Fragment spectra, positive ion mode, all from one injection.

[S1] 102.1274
43.0555:468 44.0490:329[C2H6N+ (C4H10 lost)] 44.0554:127 44.0643:73 46.0654:966[C2H8N+ (C4H8 lost)] 58.0642:925[C3H8N+ (C3H8 lost)] 74.0954:161[C4H12N+ (C2H4 lost)] 102.1273:999[C6H16N+ precursor]
Interpretation: Likely formula C6H15N ([M+H]+, ion C6H16N+). Likely class: Organonitrogen compounds. Estimated probability 0.92. Retention 5824 s.
Chance of each structure for C6H15N [M+H]+: Triethylamine, CCN(CC)CC (45%); none of these (55%)

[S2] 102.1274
43.0534:94[C3H7+ (C3H9N lost)] 44.0507:114 45.0343:252 45.0550:11 46.0644:109[C2H8N+ (C4H8 lost)] 58.0646:999[C3H8N+ (C3H8 lost)] 72.0804:188[C4H10N+ (C2H6 lost)] 74.0954:118[C4H12N+ (C2H4 lost)] 102.1263:71
Interpretation: Likely formula C6H15N ([M+H]+, ion C6H16N+). Estimated probability 0.92. Retention 5826 s.
Chance of each structure for C6H15N [M+H]+: Triethylamine, CCN(CC)CC (35%); none of these (65%)

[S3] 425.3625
43.0541:79 57.0699:679[C4H9+] 69.0700:23 71.0860:992[C5H11+] 81.0691:171[C6H9+] 85.1009:604[C6H13+] 90.9759:11 109.0647:115[C7H9O+] 127.0755:189[C7H11O2+] 127.1486:70[C9H19+] 155.0699:999[C8H11O3+] 156.0706:15 221.9361:10 281.1758:12 334.8084:11
Interpretation: DINCH, C26H48O4, [M+H]+, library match (level 2). SMILES CC(C)CCCCCCOC(=O)C1CCCCC1C(=O)OCCCCCCC(C)C. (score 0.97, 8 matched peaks). Retention 5810 s.

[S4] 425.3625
43.0549:140 57.0703:512[C4H9+] 71.0855:999[C5H11+] 81.0692:97[C6H9+] 85.1014:511[C6H13+] 109.0653:151[C7H9O+] 127.0743:209[C7H11O2+] 127.1465:20 155.0702:699[C8H11O3+]
Interpretation: [M+H]+, C26H48O4, CC(C)CCCCCCOC(=O)C1CCCCC1C(=O)OCCCCCCC(C)C, DINCH [level 2] A positional isomer or stereoisomer could give the same spectrum. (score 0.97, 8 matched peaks). Retention 5842 s.

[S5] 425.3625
41.0388:11 43.0546:49 57.0708:602[C4H9+] 71.0862:999[C5H11+] 79.0548:31 81.0708:131[C6H9+] 85.1018:482[C6H13+] 109.0646:303[C7H9O+] 127.0757:156[C7H11O2+] 127.1499:65 155.0706:822[C8H11O3+] 276.1226:14
Interpretation: Neutral formula C26H48O4 ([M+H]+); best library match DINCH, SMILES CC(C)CCCCCCOC(=O)C1CCCCC1C(=O)OCCCCCCC(C)C. Stereochemistry is not determined. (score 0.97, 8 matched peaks). Retention 5841 s.

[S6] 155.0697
42.0349:136 43.0186:314[C2H3O+] 79.0541:378[C6H7+ (C2H4O3 lost)] 79.0800:31 81.0698:999[C6H9+ (C2H2O3 lost)] 81.0926:94 127.0747:13
Interpretation: Ion formula C8H11O3+; adduct and structure open. Estimated probability 1.00. Retention 5813 s.
Chance of each structure: 1,4-Cyclohexanedicarboxylic acid, O=C(O)C1CCC(C(=O)O)CC1 as [M+H-H2O]+ (26%); Terrein, CC=CC1=CC(=O)C(O)C1O as [M+H]+ (4%); none of these (70%)

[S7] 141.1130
42.0336:999[C2H4N+ (C4H9N3 lost)] 42.0631:24 44.0492:250[C2H6N+ (C4H7N3 lost)] 44.0715:12 98.9799:24 112.0847:95 141.1145:438[C6H13N4+ precursor]
Interpretation: Likely formula C6H12N4 ([M+H]+, ion C6H13N4+). Estimated probability 0.97. Retention 5831 s.
Chance of each structure for C6H12N4 [M+H]+: Methenamine, C1N2CN3CN1CN(C2)C3 (30%); 1,3,5,7-tetrazatricyclo[5.1.1.13,5]decane, C1N2CN1CN1CN(C1)C2 (17%); none of these (53%)

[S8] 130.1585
41.0394:999[C3H5+ (C5H15N lost)] 41.0670:47 44.9629:431 57.0706:684[C4H9+ (C4H11N lost)] 128.0567:443 128.0952:22
Interpretation: Ion formula C8H20N+; adduct and structure open. Likely class: Organonitrogen compounds. Estimated probability 1.00. Retention 5838 s.

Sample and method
Source: Homo sapiens
Instrument: 6545 Q-TOF LC/MS
Sample: blank or medium control
Project: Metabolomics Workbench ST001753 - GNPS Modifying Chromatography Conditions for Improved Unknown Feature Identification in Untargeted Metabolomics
